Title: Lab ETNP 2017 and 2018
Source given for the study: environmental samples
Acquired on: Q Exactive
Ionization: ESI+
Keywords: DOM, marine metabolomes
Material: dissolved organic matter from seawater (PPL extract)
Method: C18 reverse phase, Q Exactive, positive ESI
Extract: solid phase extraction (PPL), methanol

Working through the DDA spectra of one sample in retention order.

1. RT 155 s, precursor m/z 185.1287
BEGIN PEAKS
98.0601 = 9 (C5H8NO+ (C4H9NO lost))
100.0758 = 6 (C5H10NO+ (C4H7NO lost))
125.1075 = 26 (C7H13N2+ (C2H4O2 lost))
126.0914 = 100 (C7H12NO+ (C2H5NO lost))
143.1181 = 13 (C7H15N2O+ (C2H2O lost))
185.1286 = 19 (precursor)
END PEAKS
Ion formula C9H17N2O2+; adduct and structure open. Likely class: Pyrrolidines.

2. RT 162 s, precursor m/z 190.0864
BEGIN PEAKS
130.0654 = 100 (C9H8N+ (C2H4O2 lost))
144.1385 = 11
158.0604 = 48 (C10H8NO+ (CH4O lost))
190.0864 = 54 (precursor)
END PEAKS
Likely formula C11H11NO2 ([M+H]+, ion C11H12NO2+).
Possible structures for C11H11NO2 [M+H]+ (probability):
- 0.10 5-(methoxymethyl)quinolin-8-ol, COCc1ccc(O)c2ncccc12
- 0.04 methyl 1-methyl-1H-indole-3-carboxylate, COC(=O)c1cn(C)c2ccccc12
- 0.86 not listed

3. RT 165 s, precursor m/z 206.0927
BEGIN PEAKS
131.0608 = 3
160.0872 = 100 (C9H10N3+ (CH2O2 lost))
206.0928 = 9 (precursor)
END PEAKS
Likely formula C10H11N3O2 ([M+H]+, ion C10H12N3O2+). Likely class: Carboxylic acids and derivatives.
Possible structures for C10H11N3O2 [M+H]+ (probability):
- 0.21 2-amino-3-(2H-indazol-3-yl)propanoic acid, NC(Cc1[nH]nc2ccccc12)C(=O)O
- 0.03 NC(Cc1c[nH]c2ncccc12)C(=O)O
- 0.76 not listed

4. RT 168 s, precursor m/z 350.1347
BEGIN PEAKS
84.0446 = 10 (C4H6NO+)
86.0966 = 4
130.0500 = 3
130.0653 = 14 (C9H8N+)
132.0449 = 5 (C8H6NO+)
146.0605 = 6 (C9H8NO+)
157.0761 = 5 (C10H9N2+ (C6H11NO6 lost))
158.0603 = 23 (C10H8NO+ (C6H12N2O5 lost))
175.0869 = 100 (C10H11N2O+ (C6H9NO5 lost))
204.0651 = 4
221.0926 = 73 (C11H13N2O3+ (C5H7NO3 lost))
241.0975 = 3
287.1036 = 3
332.1207 = 8
333.1086 = 4
END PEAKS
Likely formula C16H19N3O6 ([M+H]+, ion C16H20N3O6+). Likely class: Carboxylic acids and derivatives.
Possible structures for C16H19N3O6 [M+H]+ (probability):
- 0.12 NC(CCC(=O)NC(CC1C(O)=Nc2ccccc21)C(=O)O)C(=O)O (in silico)
- 0.04 NC(CCC(=O)NC(Cc1c[nH]c2ccc(O)cc12)C(=O)O)C(=O)O
- 0.84 not listed

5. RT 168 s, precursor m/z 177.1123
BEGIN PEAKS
89.0599 = 100 (C4H9O2+ (C4H8O2 lost))
105.0702 = 3
107.0704 = 4
121.1014 = 3
128.9511 = 4
131.0688 = 21
131.0851 = 7
133.0862 = 7 (C6H13O3+ (C2H4O lost))
146.9618 = 3
149.0241 = 5
149.0964 = 3
159.0639 = 17
159.0922 = 4
177.1148 = 16
END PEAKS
Ion formula C8H17O4+; adduct and structure open.

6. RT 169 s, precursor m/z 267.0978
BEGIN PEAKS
121.0399 = 13 (C6H5N2O+ (C6H10O4 lost))
203.0227 = 5
231.0775 = 10 (C12H11N2O3+ (2 H2O lost))
249.0876 = 100 (C12H13N2O4+ (H2O lost))
249.1247 = 6
267.0986 = 17 (precursor)
END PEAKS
Ion formula C12H15N2O5+; adduct and structure open.

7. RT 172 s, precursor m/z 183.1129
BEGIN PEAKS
84.0446 = 100 (C4H6NO+ (C5H9NO lost))
95.0857 = 3
110.0966 = 3
113.9638 = 21
123.0807 = 4
129.0659 = 3
131.9743 = 12
137.0603 = 4
138.0915 = 58 (C8H12NO+ (CH3NO lost))
155.1180 = 15 (C8H15N2O+ (CO lost))
159.9695 = 5
183.1133 = 73 (precursor)
END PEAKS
Best ion formula, uncertain: C9H15N2O2+. May be an in-source fragment.

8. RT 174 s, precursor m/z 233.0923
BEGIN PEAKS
86.0967 = 6
88.0395 = 8 (C3H6NO2+ (C9H7NO lost))
94.0654 = 5 (C6H8N+ (C6H5NO3 lost))
95.0492 = 6 (C6H7O+ (C6H6N2O2 lost))
130.0652 = 6 (C9H8N+ (C3H5NO3 lost))
132.0445 = 40 (C8H6NO+ (C4H7NO2 lost))
140.0347 = 6 (C6H6NO3+ (C6H7N lost))
145.0761 = 20 (C9H9N2+ (C3H4O3 lost))
146.0603 = 83 (C9H8NO+ (C3H5NO2 lost))
155.0606 = 70 (C10H7N2+ (C2H6O3 lost))
156.0446 = 27 (C10H6NO+ (C2H7NO2 lost))
156.0684 = 7
157.0764 = 13 (C10H9N2+ (C2H4O3 lost))
173.0712 = 82 (C10H9N2O+ (C2H4O2 lost))
174.0543 = 8 (C10H8NO2+ (C2H5NO lost))
183.0556 = 42 (C11H7N2O+ (CH6O2 lost))
188.0709 = 74 (C11H10NO2+ (CH3NO lost))
201.0658 = 30 (C11H9N2O2+ (CH4O lost))
215.0823 = 100 (C12H11N2O2+ (H2O lost))
216.0659 = 58 (C12H10NO3+ (NH3 lost))
216.1021 = 6
233.0926 = 89 (precursor)
END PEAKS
Ion formula C12H13N2O3+; adduct and structure open.

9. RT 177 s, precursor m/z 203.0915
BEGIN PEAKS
83.0493 = 42 (C5H7O+ (C4H8O4 lost))
101.0598 = 89 (C5H9O2+ (C4H6O3 lost))
111.0441 = 100 (C6H7O2+ (C3H8O3 lost))
123.0805 = 6 (C8H11O+ (CH4O4 lost))
129.0547 = 95 (C6H9O3+ (C3H6O2 lost))
139.0755 = 5 (C8H11O2+ (CH2O2 + H2O lost))
147.0653 = 28 (C6H11O4+ (C3H4O lost))
157.0862 = 6 (C8H13O3+ (CH2O2 lost))
203.0918 = 55 (precursor)
END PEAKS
Likely formula C9H14O5 ([M+H]+, ion C9H15O5+).
Possible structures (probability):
- 0.09 6-(2,3-dihydroxypropoxy)-6-oxohexanoic acid, O=C(O)CCCCC(=O)OCC(O)CO as [M+H-H2O]+
- 0.03 6-(oxiran-2-ylmethoxy)-6-oxohexanoic acid, O=C(O)CCCCC(=O)OCC1CO1 as [M+H]+
- 0.03 O=C1CCCCC(=O)OCC(O)CO1 as [M+H]+ (in silico)
- 0.85 not listed

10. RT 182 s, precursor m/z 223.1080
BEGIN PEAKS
103.0390 = 5
120.0809 = 100 (C8H10N+ phenylalanine immonium)
166.0864 = 56 (C9H12NO2+ from *NC(Cc1ccccc1)C(=O)O)
177.1023 = 20 (C10H13N2O+ (CH2O2 lost))
223.1088 = 5 (precursor)
END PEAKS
Neutral formula C11H14N2O3 ([M+H]+); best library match Glycyl-L-phenylalanine, SMILES NCC(=O)NC(Cc1ccccc1)C(=O)O. (Organic acids and derivatives / Carboxylic acids and derivatives)

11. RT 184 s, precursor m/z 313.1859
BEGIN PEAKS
81.0701 = 3
83.0493 = 100 (C5H7O+)
87.0442 = 12 (C4H7O2+)
89.0598 = 34 (C4H9O2+)
101.0599 = 11 (C5H9O2+)
109.0651 = 4 (C7H9O+)
115.0755 = 9 (C6H11O2+ (C7H18O6 lost))
121.0396 = 5
127.0754 = 61 (C7H11O2+ (C6H18O6 lost))
133.0860 = 14 (C6H13O3+ (C7H16O5 lost))
145.0860 = 9 (C7H13O3+ (C6H16O5 lost))
151.0965 = 5 (C6H15O4+ (C7H14O4 lost))
171.1021 = 4
177.0902 = 3
207.1222 = 3
216.1238 = 6
249.0736 = 4
249.1269 = 3
295.1295 = 13
295.1767 = 5
296.1110 = 3
313.1829 = 25 (precursor)
END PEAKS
Likely formula C13H28O8 ([M+H]+, ion C13H29O8+).
Possible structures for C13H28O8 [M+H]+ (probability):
- 0.16 pentaerythritol ethoxylate (3/4 EO/OH), OCCOCC(COCCO)(COCCO)COCCO
- 0.05 OCCOCCOCC(CO)(COCCO)COCCO
- 0.79 not listed

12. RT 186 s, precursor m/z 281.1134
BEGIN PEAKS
88.0395 = 61 (C3H6NO2+ (C10H11NO3 lost))
89.0598 = 13
91.0543 = 8 (C7H7+ benzyl/tropylium)
120.0809 = 100 (C8H10N+ phenylalanine immonium)
130.0650 = 5 (C9H8N+ (C4H9NO5 lost))
131.0496 = 6 (C9H7O+ (C4H10N2O4 lost))
166.0864 = 71 (C9H12NO2+ from *NC(Cc1ccccc1)C(=O)O)
172.0759 = 6 (C11H10NO+ (C2H7NO4 lost))
175.0870 = 32 (C10H11N2O+ (C3H6O4 lost))
195.1232 = 9
200.0707 = 33 (C12H10NO2+ (CH7NO3 lost))
217.1005 = 5
218.0806 = 5 (C12H12NO3+ (CH5NO2 lost))
221.0932 = 15 (C11H13N2O3+ from *C(N)C(=O)NC(Cc1ccccc1)C(=O)O)
235.1087 = 27 (C12H15N2O3+ (CH2O2 lost))
245.0951 = 5
245.1314 = 5
246.0763 = 16 (C13H12NO4+ (H2O + NH3 lost))
263.1029 = 16 (C13H15N2O4+ (H2O lost))
263.1392 = 17
264.1233 = 5
281.1128 = 20 (precursor)
END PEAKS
Putatively Asp-Phe (C13H16N2O5, [M+H]+): NC(CC(=O)O)C(=O)NC(Cc1ccccc1)C(=O)O. Compound class: Organic acids and derivatives > Carboxylic acids and derivatives.

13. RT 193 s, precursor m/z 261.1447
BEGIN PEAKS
84.0446 = 37 (C4H6NO+ (C7H15NO4 lost))
86.0604 = 3
86.0966 = 100 (C5H12N+ (C6H9NO5 lost))
95.0492 = 5 (C6H7O+ (C5H14N2O4 lost))
130.0500 = 18 (C5H8NO3+ (C6H13NO2 lost))
132.1020 = 72 (C6H14NO2+ (C5H7NO3 lost))
142.0502 = 4
144.1019 = 8 (C7H14NO2+ (C4H7NO3 lost))
197.1290 = 5 (C10H17N2O2+ (CH2O2 + H2O lost))
198.1126 = 21 (C10H16NO3+ (CH5NO2 lost))
200.2012 = 8
217.0980 = 9
233.0941 = 4
243.0768 = 38
243.1364 = 3
244.1180 = 18 (C11H18NO5+ (NH3 lost))
END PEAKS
Likely formula C11H20N2O5 ([M+H]+, ion C11H21N2O5+).
Possible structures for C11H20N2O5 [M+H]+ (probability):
- 0.30 gamma-Glutamylleucine, CC(C)CC(NC(=O)CCC(N)C(=O)O)C(=O)O
- 0.11 gamma-Glu-Ile, CCC(C)C(NC(=O)CCC(N)C(=O)O)C(=O)O
- 0.59 not listed

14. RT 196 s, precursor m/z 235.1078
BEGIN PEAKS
130.0652 = 20 (C9H8N+ (C3H7NO3 lost))
132.0445 = 9 (C8H6NO+ (C4H9NO2 lost))
157.0762 = 12 (C10H9N2+ (C2H6O3 lost))
158.0602 = 42 (C10H8NO+ (C2H7NO2 lost))
175.0868 = 100 (C10H11N2O+ (C2H4O2 lost))
186.0550 = 3
217.0979 = 12 (C12H13N2O2+ (H2O lost))
218.0814 = 7 (C12H12NO3+ (NH3 lost))
235.1082 = 32 (precursor)
END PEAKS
Likely formula C12H14N2O3 ([M+H]+, ion C12H15N2O3+).
Possible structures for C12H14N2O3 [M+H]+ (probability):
- 0.15 COC(=O)C(N)CC1C(=O)Nc2ccccc21 (in silico)
- 0.05 COC(=O)CC1c2ccccc2NC(=O)C1N
- 0.05 COC(=O)C1CC2c3ccccc3NOC2N1
- 0.05 COC(=O)C1CC2(O)c3ccccc3NC2N1
- 0.70 not listed

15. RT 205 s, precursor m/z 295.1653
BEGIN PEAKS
86.0965 = 6 (C5H12N+)
91.0543 = 6 (C7H7+)
119.0492 = 7 (C8H7O+ (C7H16N2O3 lost))
132.1021 = 3
136.0758 = 100 (C8H10NO+ (C7H13NO3 lost))
150.0776 = 24
249.1602 = 3
295.1677 = 16 (precursor)
END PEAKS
[M+H]+ of C15H22N2O4: H-Tyr-Leu-OH, CC(C)CC(NC(=O)C(N)Cc1ccc(O)cc1)C(=O)O, or an isomer much like it. Likely class: Carboxylic acids and derivatives.
Possible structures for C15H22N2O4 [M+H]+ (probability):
- 0.20 H-Tyr-Leu-OH, CC(C)CC(NC(=O)C(N)Cc1ccc(O)cc1)C(=O)O
- 0.09 H-Tyr-Ile-OH, CCC(C)C(NC(=O)C(N)Cc1ccc(O)cc1)C(=O)O
- 0.71 not listed

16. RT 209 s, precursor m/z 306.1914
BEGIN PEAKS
76.0396 = 41 (C2H6NO2+)
79.0544 = 10 (C6H7+)
81.0701 = 24 (C6H9+)
85.0649 = 10 (C5H9O+)
93.0699 = 41 (C7H9+)
95.0856 = 11 (C7H11+)
97.0649 = 8 (C6H9O+)
107.0856 = 20 (C8H11+ (C6H17NO6 lost))
111.0806 = 13 (C7H11O+ (C7H17NO5 lost))
119.0856 = 10 (C9H11+ (C5H17NO6 lost))
121.1013 = 17 (C9H13+ (C5H15NO6 lost))
133.1011 = 13 (C10H13+ (C4H15NO6 lost))
135.1169 = 20 (C10H15+ (C4H13NO6 lost))
149.1326 = 100 (C11H17+ (C3H11NO6 lost))
159.1170 = 24 (C12H15+ (C2H13NO6 lost))
177.1275 = 60 (C12H17O+ (C2H11NO5 lost))
195.1381 = 46 (C12H19O2+ (C2H9NO4 lost))
213.1489 = 15 (C12H21O3+ (C2H7NO3 lost))
224.1646 = 10 (C13H22NO2+ (CH6O4 lost))
226.1446 = 7 (C12H20NO3+ (C2H8O3 lost))
252.1598 = 18 (C14H22NO3+ (3 H2O lost))
270.1703 = 56 (C14H24NO4+ (2 H2O lost))
END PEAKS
Ion formula C14H28NO6+; adduct and structure open. Likely class: Carboxylic acids and derivatives.

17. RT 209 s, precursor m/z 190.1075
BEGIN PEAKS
81.0700 = 12 (C6H9+ (C2H7NO4 lost))
109.0649 = 20 (C7H9O+ (CH7NO3 lost))
111.0442 = 11 (C6H7O2+ (C2H9NO2 lost))
127.0754 = 18 (C7H11O2+ (CH5NO2 lost))
137.0598 = 100 (C8H9O2+ (2 H2O + NH3 lost))
155.0703 = 36 (C8H11O3+ (H2O + NH3 lost))
162.0551 = 20
173.0810 = 91 (C8H13O4+ (NH3 lost))
END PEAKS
Ion formula C8H16NO4+; adduct and structure open.

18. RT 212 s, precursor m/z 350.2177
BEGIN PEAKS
76.0396 = 99 (C2H6NO2+)
79.0544 = 36 (C6H7+)
81.0701 = 41 (C6H9+)
83.0494 = 35 (C5H7O+)
95.0858 = 35 (C7H11+)
97.0649 = 57 (C6H9O+)
107.0857 = 33 (C8H11+)
115.0756 = 39 (C6H11O2+)
119.0857 = 64 (C9H11+)
121.1011 = 36 (C9H13+)
123.0805 = 57 (C8H11O+)
125.0960 = 35 (C8H13O+)
137.0961 = 33 (C9H13O+)
161.1325 = 39 (C12H17+ (C4H15NO7 lost))
163.1119 = 63 (C11H15O+ (C5H17NO6 lost))
175.1483 = 44 (C13H19+ (C3H13NO7 lost))
185.1327 = 40 (C14H17+ (C2H15NO7 lost))
203.1433 = 82 (C14H19O+ (C2H13NO6 lost))
221.1540 = 94 (C14H21O2+ (C2H11NO5 lost))
239.1644 = 70 (C14H23O3+ (C2H9NO4 lost))
296.1861 = 100 (C16H26NO4+ (3 H2O lost))
314.1968 = 76 (C16H28NO5+ (2 H2O lost))
END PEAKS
Ion formula C16H32NO7+; adduct and structure open.

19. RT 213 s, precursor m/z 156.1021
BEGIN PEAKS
79.0544 = 9 (C6H7+ (C2H7NO2 lost))
83.0857 = 100 (C6H11+ (C2H3NO2 lost))
85.1013 = 7 (C6H13+ (C2HNO2 lost))
86.0601 = 4
86.0965 = 25
91.0543 = 5 (C7H7+ (CH7NO2 lost))
93.0699 = 33 (C7H9+ (CH5NO2 lost))
95.0492 = 6 (C6H7O+ (C2H7NO lost))
95.0856 = 20 (C7H11+ (CH3NO2 lost))
97.0648 = 12 (C6H9O+ (C2H5NO lost))
103.0543 = 3
110.0965 = 35 (C7H12N+ (CH2O2 lost))
111.0805 = 96 (C7H11O+ (CH3NO lost))
121.0648 = 14
128.1070 = 33 (C7H14NO+ (CO lost))
129.0911 = 5 (C7H13O2+ (HCN lost))
138.0914 = 16 (C8H12NO+ (H2O lost))
139.0754 = 55 (C8H11O2+ (NH3 lost))
156.1021 = 31 (precursor)
END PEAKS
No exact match. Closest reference: Norepinephrine, NCC(O)c1ccc(O)c(O)c1 ([M+H-H2O]+ 152.0706), shifted by +4.0313 (+H4). That gives C8H14NO2+. The scaffold is a hypothesis.

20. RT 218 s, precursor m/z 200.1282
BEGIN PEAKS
83.0857 = 4
93.0699 = 3
95.0856 = 6 (C7H11+ (C3H7NO3 lost))
105.0699 = 5 (C8H9+ (C2H9NO3 lost))
110.0965 = 6
112.1122 = 5
123.0806 = 18 (C8H11O+ (C2H7NO2 lost))
128.9508 = 6
140.0703 = 4
146.9615 = 5
151.0756 = 23 (C9H11O2+ (CH7NO lost))
154.0861 = 5 (C8H12NO2+ (C2H6O lost))
154.1228 = 4 (C9H16NO+ (CH2O2 lost))
156.1020 = 4
168.1017 = 4
172.0757 = 11
182.1177 = 100 (C10H16NO2+ (H2O lost))
200.1283 = 88 (precursor)
END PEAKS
Ion formula C10H18NO3+; adduct and structure open.

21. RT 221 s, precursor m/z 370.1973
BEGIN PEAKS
89.0599 = 5 (C4H9O2+)
95.0606 = 7 (C5H7N2+)
110.0714 = 21 (C5H8N3+)
133.0862 = 4 (C6H13O3+)
156.0768 = 3 (C6H10N3O2+)
289.1075 = 3
306.1015 = 4
306.1793 = 3
307.1156 = 2
309.1810 = 3 (C16H25N2O4+ (CH3NO2 lost))
317.1031 = 3
324.1134 = 3
324.1922 = 55 (C16H26N3O4+ (CH2O2 lost))
325.1760 = 2
326.2096 = 3
334.0928 = 3
334.1300 = 3
335.1138 = 5
352.1005 = 5
352.1428 = 5
353.1272 = 4
370.1973 = 100 (precursor)
END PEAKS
Ion formula C17H28N3O6+; adduct and structure open.

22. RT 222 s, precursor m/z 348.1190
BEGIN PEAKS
84.0446 = 14 (C4H6NO+)
130.0500 = 7 (C5H8NO3+)
130.0650 = 4 (C9H8N+)
146.0602 = 100 (C9H8NO+)
158.0603 = 39 (C10H8NO+ (C6H10N2O5 lost))
170.0602 = 6 (C11H8NO+ (C5H10N2O5 lost))
175.0872 = 5 (C10H11N2O+ (C6H7NO5 lost))
202.0502 = 5 (C11H8NO3+ (C5H10N2O3 lost))
219.0769 = 12 (C11H11N2O3+ (C5H7NO3 lost))
285.0921 = 3
313.0920 = 3
330.1381 = 3
331.0941 = 4
348.1155 = 6 (precursor)
END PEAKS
Ion formula C16H18N3O6+; adduct and structure open. Likely class: Carboxylic acids and derivatives.
Possible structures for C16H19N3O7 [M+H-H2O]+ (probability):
- 0.19 NC(CCC(=O)NC(CC1(O)C(=O)Nc2ccccc21)C(=O)O)C(=O)O (in silico)
- 0.81 not listed

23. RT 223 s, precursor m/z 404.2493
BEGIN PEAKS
87.0442 = 100 (C4H7O2+)
89.0598 = 16 (C4H9O2+)
95.0491 = 4 (C6H7O+)
113.0598 = 13 (C6H9O2+)
131.0704 = 15 (C6H11O3+)
133.0860 = 12 (C6H13O3+)
157.0863 = 4
158.1180 = 4
175.0968 = 11 (C8H15O4+)
305.1024 = 3
323.1128 = 4
351.1076 = 5
351.2010 = 4 (C16H31O8+ (2 H2O + NH3 lost))
369.1183 = 4
END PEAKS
Ion formula C16H38NO10+; adduct and structure open. This ion alone may not settle the call.

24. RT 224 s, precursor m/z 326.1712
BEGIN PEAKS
95.0605 = 3
110.0714 = 10 (C5H8N3+)
253.1549 = 4 (C13H21N2O3+ (C2H3NO2 lost))
262.1552 = 8 (C14H20N3O2+ (CH2O2 + H2O lost))
265.1552 = 7 (C14H21N2O3+ (CH3NO2 lost))
280.1659 = 100 (C14H22N3O3+ (CH2O2 lost))
281.1499 = 4
308.1136 = 5
326.1694 = 64 (precursor)
END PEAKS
Likely formula C15H23N3O5 ([M+H]+, ion C15H24N3O5+). Likely class: Carboxylic acids and derivatives.
Possible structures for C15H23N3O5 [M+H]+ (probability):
- 0.20 O=C(O)CCCCCCCC(=O)NC(Cc1cnc[nH]1)C(=O)O (in silico)
- 0.80 not listed

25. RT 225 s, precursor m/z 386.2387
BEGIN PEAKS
87.0442 = 43 (C4H7O2+)
89.0599 = 75 (C4H9O2+)
103.0391 = 100 (C4H7O3+)
103.0754 = 6 (C5H11O2+)
107.0704 = 6 (C4H11O3+)
121.0859 = 6 (C5H13O3+)
131.0704 = 18 (C6H11O3+)
133.0860 = 73 (C6H13O3+)
147.0654 = 17 (C6H11O4+)
175.0970 = 11 (C8H15O4+)
177.1124 = 18 (C8H17O4+)
191.0914 = 8 (C8H15O5+ (C8H21NO4 lost))
207.1229 = 13 (C9H19O5+ (C7H17NO4 lost))
235.1177 = 14
239.1493 = 16 (C10H23O6+ (C6H13NO3 lost))
295.1756 = 6 (C13H27O7+ (C3H9NO2 lost))
305.1029 = 6
313.1860 = 6 (C13H29O8+ (C3H7NO lost))
333.0969 = 5
341.1810 = 57 (C14H29O9+ (C2H7N lost))
351.1083 = 8
386.2368 = 10 (precursor)
END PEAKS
Likely formula C16H32O9 ([M+NH4]+, ion C16H36NO9+).
Possible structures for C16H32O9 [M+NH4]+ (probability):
- 0.14 CCOC(=O)COCCOCCOCCOCCOCCOCCO
- 0.86 not listed
